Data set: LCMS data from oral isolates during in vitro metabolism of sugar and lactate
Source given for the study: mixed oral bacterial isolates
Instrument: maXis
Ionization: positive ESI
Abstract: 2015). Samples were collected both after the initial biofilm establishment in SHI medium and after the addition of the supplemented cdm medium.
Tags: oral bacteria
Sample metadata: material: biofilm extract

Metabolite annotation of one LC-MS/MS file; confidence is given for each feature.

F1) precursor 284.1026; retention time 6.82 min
140.049 14 C10H6N+
167.060 63 C11H7N2+
168.064 16
185.071 100 C11H9N2O+
186.071 11
189.104 10
193.993 11
196.053 10
213.066 18 C12H9N2O2+
214.071 10
238.098 65 C14H12N3O+
239.099 19
241.099 23 C14H13N2O2+
284.102 93 precursor
Call: Likely formula C15H13N3O3 ([M+H]+, ion C15H14N3O3+).
Possible structures for C15H13N3O3 [M+H]+ (probability): 2-(9H-pyrido[3,4-b]indole-3-carbonylamino)propanoic acid, CC(NC(=O)c1cc2c(cn1)[nH]c1ccccc12)C(=O)O 51% | CC(NC(=O)c1nccc2c1[nH]c1ccccc12)C(=O)O (in silico) 8% | not listed 41%

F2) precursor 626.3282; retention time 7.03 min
116.069 21
183.149 72 C10H19N2O+
188.046 29 C9H6N3O2+
206.056 34 C9H8N3O3+
211.141 62
229.155 15 C11H21N2O3+
273.134 65
301.129 33
326.208 100
327.210 29
398.183 42 C20H24N5O4+
511.268 26
512.267 23
626.326 16 precursor
Call: Likely formula C31H43N7O7 ([M+H]+, ion C31H44N7O7+).

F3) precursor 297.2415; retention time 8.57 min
106.055 12
107.088 12
109.100 14 C8H13+
133.084 16
149.135 14
151.116 12
163.143 16
173.130 22
193.996 13
243.209 13 C18H27+
261.217 18
279.233 100 C18H31O2+
280.233 16
297.244 38 precursor
Call: The ion is C18H33O3+.
